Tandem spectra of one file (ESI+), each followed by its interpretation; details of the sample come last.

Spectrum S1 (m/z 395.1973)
DOMINANT (above 50% of base peak): 289.1549 [C16H21N2O3+]. INTERMEDIATE (10-50%): 107.0497 [C7H7O+], 229.1340 [C14H17N2O+]. MINOR (below 10%): 152.0711 [C8H10NO2+], 271.1207, 395.1922.
What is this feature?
Likely formula C23H26N2O4 ([M+H]+, ion C23H27N2O4+). Confidence 0.95. Observed at 4.1 min.

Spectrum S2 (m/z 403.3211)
DOMINANT (above 50% of base peak): 385.3104 [C26H41O2+ (H2O lost)]. INTERMEDIATE (10-50%): 81.0706 [C6H9+], 83.0862 [C6H11+], 95.0862 [C7H11+], 107.0861 [C8H11+], 119.0858 [C9H11+], 121.1022 [C9H13+], 129.0915 [C7H13O2+], 133.1016 [C10H13+], 135.1172 [C10H15+], 145.1014 [C11H13+], 147.1176 [C11H15+], 159.1169 [C12H15+], 185.1330 [C14H17+], 199.1488 [C15H19+], 213.1640 [C16H21+], 215.1801 [C16H23+], 227.1800 [C17H23+], 253.1953, 349.2896 [C26H37+ (3 H2O lost)], 367.3004 [C26H39O+ (2 H2O lost)], 403.3234 [C26H43O3+ precursor].
What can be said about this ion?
The ion is C26H43O3+. Class: Steroids and steroid derivatives. Confidence 1.00. Observed at 4.1 min.

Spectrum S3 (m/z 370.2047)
DOMINANT (above 50% of base peak): 132.0116 [C4H6NO2S+], 310.1839 [C17H28NO2S+ (C2H4O2 lost)], 324.1994 [C18H30NO2S+ (CH2O2 lost)], 370.2053 [C19H32NO4S+ precursor]. INTERMEDIATE (10-50%): 67.0550 [C5H7+], 69.0706 [C5H9+], 81.0706 [C6H9+], 86.0066 [C3H4NS+], 93.0705 [C7H9+], 95.0862 [C7H11+], 116.0710 [C5H10NO2+], 119.0859 [C9H11+], 189.1638 [C14H21+], 192.0324 [C6H10NO4S+], 234.2221 [C16H28N+], 252.2321 [C16H30NO+], 264.1780 [C16H26NS+]. MINOR (below 10%): 107.0860 [C8H11+], 109.1018 [C8H13+], 121.1018 [C9H13+], 133.1013 [C10H13+], 146.0271 [C5H8NO2S+].
Annotation?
Likely formula C19H31NO4S ([M+H]+, ion C19H32NO4S+). Class: Carboxylic acids and derivatives. Confidence 0.88. Observed at 4.2 min.

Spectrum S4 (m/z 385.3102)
DOMINANT (above 50% of base peak): 385.3104 [C26H41O2+ precursor]. INTERMEDIATE (10-50%): 81.0704 [C6H9+], 93.0705 [C7H9+], 95.0861 [C7H11+], 107.0860 [C8H11+], 109.1018 [C8H13+], 119.0860 [C9H11+], 121.1016 [C9H13+], 133.1015 [C10H13+], 135.1174 [C10H15+], 145.1017 [C11H13+], 147.1169 [C11H15+], 149.1330 [C11H17+], 159.1174 [C12H15+], 161.1327 [C12H17+], 173.1330 [C13H17+], 213.1642 [C16H21+], 215.1800 [C16H23+], 227.1791 [C17H23+], 253.1965 [C19H25+], 349.2905 [C26H37+ (2 H2O lost)], 367.3011 [C26H39O+ (H2O lost)].
Which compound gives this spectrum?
The ion is C26H41O2+. Class: Steroids and steroid derivatives. Confidence 1.00. Observed at 4.2 min.

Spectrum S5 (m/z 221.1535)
DOMINANT (above 50% of base peak): 109.0652 [C7H9O+], 161.1325 [C12H17+ (C2H4O2 lost)], 185.1328 [C14H17+ (2 H2O lost)], 203.1435 [C14H19O+ (H2O lost)], 221.1538 [C14H21O2+ precursor]. INTERMEDIATE (10-50%): 81.0706 [C6H9+], 93.0704 [C7H9+], 95.0860 [C7H11+], 105.0705 [C8H9+], 107.0862 [C8H11+], 119.0860 [C9H11+], 121.1017 [C9H13+], 123.0806 [C8H11O+ (C6H10O lost)], 133.1015 [C10H13+ (C4H8O2 lost)], 143.0858 [C11H11+ (C3H10O2 lost)], 147.1171 [C11H15+ (C3H6O2 lost)], 159.1170 [C12H15+ (C2H6O2 lost)], 175.1482 [C13H19+ (CH2O2 lost)]. MINOR (below 10%): 79.0549 [C6H7+], 91.0548 [C7H7+], 113.0964 [C7H13O+], 147.0811 [C10H11O+ (C4H10O lost)].
What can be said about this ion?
The ion is C14H21O2+. Confidence 0.99. Observed at 4.2 min.

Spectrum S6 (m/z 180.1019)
DOMINANT (above 50% of base peak): 180.1021 [C10H14NO2+ precursor]. INTERMEDIATE (10-50%): 120.0811 [C8H10N+ (C2H4O2 lost)], 138.0915 [C8H12NO+ (C2H2O lost)]. MINOR (below 10%): 107.0730, 108.0812 [C7H10N+ (C3H4O2 lost)], 110.0966 [C7H12N+ (C3H2O2 lost)], 121.0889 [C8H11N+•], 134.0968 [C9H12N+ (CH2O2 lost)], 136.1124 [C9H14N+ (CO2 lost)], 162.0916 [C10H12NO+ (H2O lost)].
What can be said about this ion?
The ion is C10H14NO2+. Confidence 0.99. Observed at 4.3 min.

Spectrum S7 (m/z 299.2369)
DOMINANT (above 50% of base peak): 299.2372 [C21H31O+ precursor]. INTERMEDIATE (10-50%): 67.0550 [C5H7+], 79.0551 [C6H7+], 81.0342 [C5H5O+], 81.0707 [C6H9+], 83.0864 [C6H11+], 93.0707 [C7H9+], 95.0863 [C7H11+], 105.0705 [C8H9+], 107.0863 [C8H11+], 109.1017 [C8H13+], 119.0862 [C9H11+], 129.0704 [C10H9+], 131.0857 [C10H11+], 145.1015 [C11H13+], 147.1172 [C11H15+], 185.1324 [C14H17+], 211.1482 [C16H19+ (C5H12O lost)], 281.2270 [C21H29+ (H2O lost)]. MINOR (below 10%): 107.0499 [C7H7O+], 159.1167 [C12H15+], 183.1176 [C14H15+].
Identity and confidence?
The ion is C21H31O+. Confidence 0.99. Observed at 4.3 min.

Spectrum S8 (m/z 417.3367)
DOMINANT (above 50% of base peak): 399.3276 [C27H43O2+ (H2O lost)]. INTERMEDIATE (10-50%): 67.0548 [C5H7+], 81.0705 [C6H9+], 93.0707 [C7H9+], 95.0861 [C7H11+], 107.0858 [C8H11+], 109.1014 [C8H13+], 119.0858 [C9H11+], 121.1016 [C9H13+], 133.1013 [C10H13+], 135.1172 [C10H15+], 145.1012 [C11H13+], 147.1174 [C11H15+], 159.1172 [C12H15+], 173.1332 [C13H17+], 187.1490 [C14H19+], 199.1485 [C15H19+], 201.1641 [C15H21+], 213.1647 [C16H21+], 253.1950, 381.3150 [C27H41O+ (2 H2O lost)], 417.3421 [C27H45O3+ precursor].
Which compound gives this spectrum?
The ion is C27H45O3+. Class: Steroids and steroid derivatives. Confidence 1.00. Observed at 4.3 min.

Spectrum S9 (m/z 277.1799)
DOMINANT (above 50% of base peak): 137.0599 [C8H9O2+], 177.0913 [C11H13O2+]. INTERMEDIATE (10-50%): 67.0550 [C5H7+], 81.0706 [C6H9+], 93.0704 [C7H9+], 107.0861 [C8H11+], 121.1016 [C9H13+], 135.1170 [C10H15+], 145.0649 [C10H9O+]. MINOR (below 10%): 55.0551 [C4H7+], 79.0549 [C6H7+], 83.0862 [C6H11+], 95.0862 [C7H11+], 111.0445 [C6H7O2+], 117.0703 [C9H9+], 133.1016 [C10H13+], 147.1170 [C11H15+], 149.1325 [C11H17+], 162.0679, 175.0755 [C11H11O2+], 259.1691 [C17H23O2+ (H2O lost)], 277.1810 [C17H25O3+ precursor].
What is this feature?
The ion is C17H25O3+. Confidence 1.00. Observed at 4.3 min.

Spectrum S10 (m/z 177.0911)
DOMINANT (above 50% of base peak): 145.0650 [C10H9O+ (CH4O lost)], 177.0912 [C11H13O2+ precursor]. INTERMEDIATE (10-50%): 117.0703 [C9H9+ (C2H4O2 lost)]. MINOR (below 10%): 149.0236.
Which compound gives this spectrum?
The ion is C11H13O2+. Confidence 1.00. Observed at 4.3 min.

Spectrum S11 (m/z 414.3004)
DOMINANT (above 50% of base peak): 76.0401 [C2H6NO2+], 339.2686 [C24H35O+ (C2H5NO2 lost)], 414.3028 [C26H40NO3+ precursor]. INTERMEDIATE (10-50%): 81.0706 [C6H9+], 95.0863 [C7H11+], 107.0861 [C8H11+], 109.1017 [C8H13+], 119.0859 [C9H11+], 121.1014 [C9H13+], 133.1014 [C10H13+], 135.1170 [C10H15+], 145.1015 [C11H13+], 147.1170 [C11H15+], 149.1325 [C11H17+], 158.0814 [C7H12NO3+ (*C(C)CCC(=O)NCC(=O)O)], 159.1173 [C12H15+], 161.1330 [C12H17+], 175.1485 [C13H19+], 189.1644 [C14H21+], 201.1638 [C15H21+], 215.1800 [C16H23+], 321.2589 [C24H33+ (C2H7NO3 lost)].
What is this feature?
C26H43NO5, seen as [M+H-2H2O]+. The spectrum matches Glycoursodeoxycholic acid, C(NC(=O)CCC(C)C1CCC2C3C(O)CC4CC(O)CCC4(C)C3CCC12C)C(=O)O (MSI level 2). Class: Steroids and steroid derivatives. Observed at 4.3 min.

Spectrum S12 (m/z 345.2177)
DOMINANT (above 50% of base peak): 285.1964 [C18H25N2O+ (C2H4O2 lost)], 345.2174 [C20H29N2O3+ precursor]. INTERMEDIATE (10-50%): 146.0603 [C9H8NO+], 147.0555 [C8H7N2O+], 206.0687 [C10H10N2O3+•], 219.0767 [C11H11N2O3+], 284.2013 [C19H26NO+ (CH3NO2 lost)]. MINOR (below 10%): 161.0719 [C9H9N2O+], 172.0393 [C10H6NO2+], 205.0613 [C10H9N2O3+], 207.0767 [C10H11N2O3+].
Best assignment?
Likely formula C20H28N2O3 ([M+H]+, ion C20H29N2O3+). Confidence 0.86. Observed at 4.3 min.

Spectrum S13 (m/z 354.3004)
DOMINANT (above 50% of base peak): 236.2376 [C16H30N+]. INTERMEDIATE (10-50%): 67.0550 [C5H7+], 81.0706 [C6H9+], 83.0498 [C5H7O+], 95.0861 [C7H11+], 121.1016 [C9H13+], 135.1171 [C10H15+], 336.2899 [C21H38NO2+ (H2O lost)]. MINOR (below 10%): 69.0707 [C5H9+], 79.0549 [C6H7+], 83.0863 [C6H11+], 93.0705 [C7H9+], 107.0861 [C8H11+], 109.1016 [C8H13+], 123.1171 [C9H15+], 137.1327 [C10H17+], 140.1436 [C9H18N+], 149.1326 [C11H17+], 278.2482 [C18H32NO+ (C3H8O2 lost)].
What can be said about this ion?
Likely formula C21H39NO3 ([M+H]+, ion C21H40NO3+). Confidence 0.90. Observed at 4.4 min.

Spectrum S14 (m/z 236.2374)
DOMINANT (above 50% of base peak): 67.0550 [C5H7+], 236.2374 [C16H30N+ precursor]. INTERMEDIATE (10-50%): 55.0551 [C4H7+], 56.0504 [C3H6N+], 69.0706 [C5H9+], 79.0550 [C6H7+], 81.0706 [C6H9+], 93.0704 [C7H9+], 95.0861 [C7H11+], 107.0860 [C8H11+], 109.1016 [C8H13+], 121.1015 [C9H13+], 135.1169 [C10H15+]. MINOR (below 10%): 83.0861 [C6H11+], 84.0815 [C5H10N+], 97.1017 [C7H13+], 123.1171 [C9H15+], 124.1122 [C8H14N+], 137.1327 [C10H17+ (C6H13N lost)], 140.1434 [C9H18N+ (C7H12 lost)], 149.1327 [C11H17+ (C5H13N lost)], 219.2119 [C16H27+ (NH3 lost)].
What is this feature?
The ion is C16H30N+. Confidence 0.99. Observed at 4.4 min.

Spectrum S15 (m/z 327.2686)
DOMINANT (above 50% of base peak): 215.1797 [C16H23+], 327.2686 [C23H35O+ precursor]. INTERMEDIATE (10-50%): 107.0859 [C8H11+], 145.1015 [C11H13+], 147.1171 [C11H15+], 149.1328 [C11H17+], 161.1327 [C12H17+], 180.1020, 201.1640 [C15H21+], 309.2580 [C23H33+ (H2O lost)]. MINOR (below 10%): 93.0704 [C7H9+], 95.0861 [C7H11+], 105.0705 [C8H9+], 109.1017 [C8H13+], 119.0859 [C9H11+], 121.1019 [C9H13+], 133.1012 [C10H13+], 159.1172 [C12H15+], 163.1486 [C12H19+], 199.1485 [C15H19+], 202.0844, 213.1642 [C16H21+].
Best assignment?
The ion is C23H35O+. Confidence 0.93. Observed at 4.4 min.

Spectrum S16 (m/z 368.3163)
DOMINANT (above 50% of base peak): 250.2532 [C17H32N+]. INTERMEDIATE (10-50%): 74.0608 [C3H8NO+], 350.3058 [C22H40NO2+ (H2O lost)], 368.3166 [C22H42NO3+ precursor]. MINOR (below 10%): 67.0552 [C5H7+], 81.0708 [C6H9+], 95.0864 [C7H11+].
Best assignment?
The ion is C22H42NO3+. Confidence 0.98. Observed at 4.4 min.

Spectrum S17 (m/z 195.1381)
DOMINANT (above 50% of base peak): 81.0342 [C5H5O+], 121.0651 [C8H9O+ (C4H10O lost)]. INTERMEDIATE (10-50%): 67.0551 [C5H7+], 79.0549 [C6H7+], 81.0706 [C6H9+], 83.0498 [C5H7O+], 91.0548 [C7H7+], 93.0705 [C7H9+], 95.0497 [C6H7O+], 95.0861 [C7H11+], 97.0653 [C6H9O+ (C6H10O lost)], 105.0705 [C8H9+ (C4H10O2 lost)], 107.0497 [C7H7O+ (C5H12O lost)], 107.0860 [C8H11+ (C4H8O2 lost)], 117.0704 [C9H9+ (C3H10O2 lost)], 131.0858 [C10H11+ (C2H8O2 lost)], 133.1015 [C10H13+ (C2H6O2 lost)], 135.1172 [C10H15+ (C2H4O2 lost)], 159.1171 [C12H15+ (2 H2O lost)], 195.1390 [C12H19O2+ precursor]. MINOR (below 10%): 121.1015 [C9H13+ (C3H6O2 lost)], 135.0809 [C9H11O+ (C3H8O lost)].
What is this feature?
The ion is C12H19O2+. Confidence 1.00. Observed at 4.5 min.

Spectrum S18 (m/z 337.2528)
DOMINANT (above 50% of base peak): 337.2548 [C24H33O+ precursor]. INTERMEDIATE (10-50%): 95.0861 [C7H11+], 159.1172 [C12H15+], 199.1487 [C15H19+], 209.1322 [C16H17+], 225.1643 [C17H21+], 255.1749 [C18H23O+ (C6H10 lost)], 309.2582 [C23H33+ (CO lost)], 319.2421 [C24H31+ (H2O lost)]. MINOR (below 10%): 81.0704 [C6H9+], 84.0452, 93.0705 [C7H9+], 107.0859 [C8H11+], 109.1016 [C8H13+], 135.1171 [C10H15+], 143.0859 [C11H11+], 145.1013 [C11H13+], 161.1325 [C12H17+], 213.1642 [C16H21+], 227.1432 [C16H19O+], 237.1643 [C18H21+], 281.1903 [C20H25O+ (C4H8 lost)].
Identity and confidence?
The ion is C24H33O+. Confidence 0.90. Observed at 4.5 min.

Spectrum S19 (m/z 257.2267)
DOMINANT (above 50% of base peak): 257.2267 [C19H29+ precursor]. INTERMEDIATE (10-50%): 95.0861 [C7H11+], 109.1017 [C8H13+], 135.1172 [C10H15+], 147.1172 [C11H15+], 149.1328 [C11H17+], 161.1328 [C12H17+ (C7H12 lost)], 175.1484 [C13H19+ (C6H10 lost)]. MINOR (below 10%): 67.0549 [C5H7+], 81.0706 [C6H9+], 83.0861 [C6H11+], 93.0703 [C7H9+], 105.0704 [C8H9+], 107.0860 [C8H11+], 121.1016 [C9H13+], 123.1170 [C9H15+], 133.1017 [C10H13+], 140.0685, 163.1485 [C12H19+ (C7H10 lost)], 173.1338 [C13H17+ (C6H12 lost)], 189.1644 [C14H21+ (C5H8 lost)], 201.1642 [C15H21+ (C4H8 lost)].
Best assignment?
The ion is C19H29+. Class: Steroids and steroid derivatives. Confidence 1.00. Observed at 4.5 min.
Candidates, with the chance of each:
- Androstane-3,17-diol, CC12CCC3C(CCC4CC(O)CCC43C)C1CCC2O as [M+H-2H2O]+, p=12%
- CC12CCCC1C1CC=C3CC(O)CCC3(C)C1CC2 as [M+H-H2O]+, p=9%
- CC12CCCC=C1CCC1C2CCC2(C)C(O)CCC12 as [M+H-H2O]+, p=9%
- none of these, p=70%

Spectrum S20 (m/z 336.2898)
DOMINANT (above 50% of base peak): 336.2906 [C21H38NO2+ precursor]. INTERMEDIATE (10-50%): 60.0453 [C2H6NO+], 81.0706 [C6H9+], 83.0499 [C5H7O+], 95.0863 [C7H11+], 100.0763 [C5H10NO+], 158.1542 [C9H20NO+], 236.2376 [C16H30N+], 247.1002, 278.2487 [C18H32NO+ (C3H6O lost)]. MINOR (below 10%): 67.0549 [C5H7+], 69.0705 [C5H9+], 74.0607 [C3H8NO+], 91.9522, 93.0706 [C7H9+], 109.1016 [C8H13+], 121.1017 [C9H13+], 282.1338.
Best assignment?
The ion is C21H38NO2+. Confidence 0.99. Observed at 4.5 min.

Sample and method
Sample origin: Homo sapiens
Acquired on: Q Exactive
Study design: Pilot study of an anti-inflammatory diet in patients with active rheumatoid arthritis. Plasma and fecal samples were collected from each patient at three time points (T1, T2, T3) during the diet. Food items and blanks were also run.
Clinical group: rheumatoid arthritis
Time: visit T2
Extract: methanol-water (1:1)
Treatment: anti-inflammatory diet
Material: feces
Method: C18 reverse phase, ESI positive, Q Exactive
Data set: Pilot Anti-inflammatory Diet in Rheumatoid Arthritis Patients with Active Disease
Keywords: rheumatoid arthritis, diet
Accession: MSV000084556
